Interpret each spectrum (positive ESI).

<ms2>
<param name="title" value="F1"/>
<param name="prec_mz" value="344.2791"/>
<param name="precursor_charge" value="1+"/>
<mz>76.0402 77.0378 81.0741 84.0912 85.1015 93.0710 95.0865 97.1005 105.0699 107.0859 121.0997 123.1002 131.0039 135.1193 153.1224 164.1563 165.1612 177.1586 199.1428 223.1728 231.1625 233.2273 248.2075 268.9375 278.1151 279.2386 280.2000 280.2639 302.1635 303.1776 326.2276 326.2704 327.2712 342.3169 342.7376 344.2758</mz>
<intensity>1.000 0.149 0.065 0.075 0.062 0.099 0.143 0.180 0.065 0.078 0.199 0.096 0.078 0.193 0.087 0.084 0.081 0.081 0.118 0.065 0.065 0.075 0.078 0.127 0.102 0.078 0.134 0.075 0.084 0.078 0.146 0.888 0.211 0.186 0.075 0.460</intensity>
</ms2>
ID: Ion formula C19H38NO4+; adduct and structure open. Confidence 0.99. RT = 505 s.
Annotated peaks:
  76.0402: C2H6NO2+
  77.0378: C6H5+
  85.1015: C6H13+
  95.0865: C7H11+
  97.1005: C7H13+
  105.0699: C8H9+
  107.0859: C8H11+
  233.2273: C17H29+
  280.2639: C18H34NO+ loss of CH2O2 + H2O
  326.2704: C19H36NO3+ loss of H2O
  344.2758: precursor

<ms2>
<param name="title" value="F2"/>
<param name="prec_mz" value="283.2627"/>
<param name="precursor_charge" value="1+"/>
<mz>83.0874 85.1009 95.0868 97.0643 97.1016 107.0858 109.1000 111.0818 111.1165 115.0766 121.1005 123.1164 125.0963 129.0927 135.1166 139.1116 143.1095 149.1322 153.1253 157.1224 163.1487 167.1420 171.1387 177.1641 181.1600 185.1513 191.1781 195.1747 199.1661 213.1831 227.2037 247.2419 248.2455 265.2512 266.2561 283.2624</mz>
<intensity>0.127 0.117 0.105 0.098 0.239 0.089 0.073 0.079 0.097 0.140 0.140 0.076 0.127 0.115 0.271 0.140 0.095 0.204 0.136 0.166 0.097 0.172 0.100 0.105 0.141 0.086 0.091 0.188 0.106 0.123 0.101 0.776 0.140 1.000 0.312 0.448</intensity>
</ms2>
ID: Ion formula C18H35O2+; adduct and structure open. Confidence 1.00. RT = 512 s.
Annotated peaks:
  85.1009: C6H13+
  97.0643: C6H9O+
  97.1016: C7H13+
  107.0858: C8H11+
  111.1165: C8H15+
  121.1005: C9H13+
  123.1164: C9H15+
  125.0963: C8H13O+
  135.1166: C10H15+
  139.1116: C9H15O+
  149.1322: C11H17+
  157.1224: C9H17O2+
  167.1420: C11H19O+
  171.1387: C10H19O2+
  195.1747: C13H23O+ loss of C5H12O
  247.2419: C18H31+ loss of 2 H2O
  265.2512: C18H33O+ loss of H2O
  283.2624: precursor

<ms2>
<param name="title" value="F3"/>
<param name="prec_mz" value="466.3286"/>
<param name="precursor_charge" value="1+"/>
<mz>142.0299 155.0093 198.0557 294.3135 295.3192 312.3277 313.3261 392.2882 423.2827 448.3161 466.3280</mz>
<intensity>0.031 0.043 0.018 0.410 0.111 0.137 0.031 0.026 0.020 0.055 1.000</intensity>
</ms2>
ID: Ion C23H49NO6P+, likely [M+H]+ of C23H48NO6P; structure open. Likely class: Glycerophospholipids. Confidence 0.95. RT = 524 s.
Structure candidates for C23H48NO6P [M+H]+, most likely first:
  CCCCCCCCC=CCCCCCCCCNCCOP(=O)(O)OCC(O)CO (in silico), p=0.09
  not listed, p=0.91
Annotated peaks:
  155.0093: C3H8O5P+
  294.3135: C20H40N+
  312.3277: C20H42NO+
  448.3161: C23H47NO5P+ loss of H2O
  466.3280: precursor

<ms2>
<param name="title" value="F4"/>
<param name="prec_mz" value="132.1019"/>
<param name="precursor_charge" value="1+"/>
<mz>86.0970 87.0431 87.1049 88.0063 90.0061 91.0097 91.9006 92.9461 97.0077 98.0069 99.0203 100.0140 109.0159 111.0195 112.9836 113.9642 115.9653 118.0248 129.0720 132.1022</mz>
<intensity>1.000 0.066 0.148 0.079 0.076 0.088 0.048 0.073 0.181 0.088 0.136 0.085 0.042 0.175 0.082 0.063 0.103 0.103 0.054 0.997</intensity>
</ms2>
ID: Ion C6H14NO2+, likely [M+H]+ of C6H13NO2; structure open. Likely class: Carboxylic acids and derivatives. Confidence 0.92. RT = 541 s.
Structure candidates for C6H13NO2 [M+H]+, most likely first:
  Isoleucine, CCC(C)C(N)C(=O)O, p=0.04
  Leucine, CC(C)CC(N)C(=O)O, p=0.03
  butylaminomethyl formate, CCCCNCOC=O, p=0.03
  not listed, p=0.90
Annotated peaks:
  86.0970: C5H12N+ loss of CH2O2
  87.0431: C4H7O2+ loss of C2H7N
  132.1022: precursor

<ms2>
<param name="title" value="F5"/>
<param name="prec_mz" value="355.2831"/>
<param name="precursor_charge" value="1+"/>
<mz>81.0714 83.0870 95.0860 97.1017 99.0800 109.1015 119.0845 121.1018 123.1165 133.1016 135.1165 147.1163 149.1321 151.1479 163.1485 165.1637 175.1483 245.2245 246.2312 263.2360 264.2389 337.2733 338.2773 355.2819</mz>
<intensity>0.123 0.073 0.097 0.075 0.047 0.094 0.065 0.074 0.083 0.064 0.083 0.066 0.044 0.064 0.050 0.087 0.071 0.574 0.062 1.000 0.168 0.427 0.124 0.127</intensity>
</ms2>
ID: MG 18:2, C21H38O4, [M+H]+ (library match). (monoacylglycerol). RT = 545 s.
Annotated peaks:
  95.0860: C7H11+
  97.1017: C7H13+
  99.0800: C6H11O+
  109.1015: C8H13+
  119.0845: C9H11+
  121.1018: C9H13+
  123.1165: C9H15+
  133.1016: C10H13+
  135.1165: C10H15+
  147.1163: C11H15+
  149.1321: C11H17+
  151.1479: C11H19+
  163.1485: C12H19+
  165.1637: C12H21+
  175.1483: C13H19+
  263.2360: C18H31O+ loss of C3H8O3
  337.2733: C21H37O3+ loss of H2O
  355.2819: precursor

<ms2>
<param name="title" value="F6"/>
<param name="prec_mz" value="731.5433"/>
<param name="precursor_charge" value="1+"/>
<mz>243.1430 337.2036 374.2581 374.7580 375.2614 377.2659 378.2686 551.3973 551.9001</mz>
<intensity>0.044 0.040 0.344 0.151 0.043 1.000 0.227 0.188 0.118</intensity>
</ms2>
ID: Ion formula C42H76NaO8+; adduct and structure open. Confidence 0.99. RT = 546 s.
Annotated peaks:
  377.2659: C21H38NaO4+
  551.3973: C32H55O7+

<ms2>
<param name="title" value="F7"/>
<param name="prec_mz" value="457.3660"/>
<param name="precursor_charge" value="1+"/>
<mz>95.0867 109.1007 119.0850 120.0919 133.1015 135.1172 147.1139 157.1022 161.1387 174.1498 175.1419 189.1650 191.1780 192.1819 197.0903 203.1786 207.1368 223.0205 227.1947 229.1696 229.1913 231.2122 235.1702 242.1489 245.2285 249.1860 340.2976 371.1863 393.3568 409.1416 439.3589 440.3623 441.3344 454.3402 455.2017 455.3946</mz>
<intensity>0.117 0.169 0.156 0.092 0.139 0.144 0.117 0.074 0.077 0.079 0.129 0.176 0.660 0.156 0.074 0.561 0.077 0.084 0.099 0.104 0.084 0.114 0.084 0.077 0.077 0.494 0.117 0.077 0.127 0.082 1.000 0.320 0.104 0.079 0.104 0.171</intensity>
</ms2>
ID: Ion formula C30H49O3+; adduct and structure open. Likely class: Prenol lipids. Confidence 1.00. RT = 559 s.
Structure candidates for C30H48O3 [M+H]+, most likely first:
  Katonic acid, CC1(C(=O)O)CCC2(C)CCC3(C)C(=CCC4C5(C)CCC(O)C(C)(C)C5CCC43C)C2C1, p=0.07
  28-oxoallobetulin, CC1(C)CCC23CCC4(C)C(CCC5C6(C)CCC(O)C(C)(C)C6CCC54C)C2C1OC3=O, p=0.06
  Oleanolic acid, CC1(C)CCC2(C(=O)O)CCC3(C)C(=CCC4C5(C)CCC(O)C(C)(C)C5CCC43C)C2C1, p=0.05
  not listed, p=0.82
Annotated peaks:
  109.1007: C8H13+
  119.0850: C9H11+
  133.1015: C10H13+
  135.1172: C10H15+
  203.1786: C15H23+
  207.1368: C13H19O2+
  235.1702: C15H23O2+
  249.1860: C16H25O2+
  439.3589: C30H47O2+ loss of H2O
  441.3344: C29H45O3+ loss of CH4

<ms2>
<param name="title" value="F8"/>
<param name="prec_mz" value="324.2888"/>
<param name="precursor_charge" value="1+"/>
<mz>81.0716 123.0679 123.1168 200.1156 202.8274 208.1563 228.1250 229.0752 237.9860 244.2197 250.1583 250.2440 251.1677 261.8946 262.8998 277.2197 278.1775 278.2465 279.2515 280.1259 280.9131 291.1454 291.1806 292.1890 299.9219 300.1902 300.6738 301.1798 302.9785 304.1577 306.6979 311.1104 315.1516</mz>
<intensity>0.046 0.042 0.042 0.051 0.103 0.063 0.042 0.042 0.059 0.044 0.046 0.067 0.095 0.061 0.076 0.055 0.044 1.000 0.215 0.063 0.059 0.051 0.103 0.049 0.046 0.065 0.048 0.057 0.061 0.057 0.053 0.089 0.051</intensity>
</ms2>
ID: Ion formula C20H38NO2+; adduct and structure open. Confidence 0.92. RT = 565 s.
Annotated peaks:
  123.1168: C9H15+
  278.2465: C18H32NO+ loss of C2H6O

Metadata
Organism or sample type: Mus musculus
Mass spectrometer: maXis
Preparation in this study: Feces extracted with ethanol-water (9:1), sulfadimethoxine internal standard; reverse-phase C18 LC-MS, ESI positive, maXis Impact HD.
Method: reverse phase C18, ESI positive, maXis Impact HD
Genotype: wild type
Extract: ethanol-water (9:1)
Antibiotics: none
Material: feces
Strain: C57Bl/6
Treatment: normal chow diet
Time: 6 months
Dataset: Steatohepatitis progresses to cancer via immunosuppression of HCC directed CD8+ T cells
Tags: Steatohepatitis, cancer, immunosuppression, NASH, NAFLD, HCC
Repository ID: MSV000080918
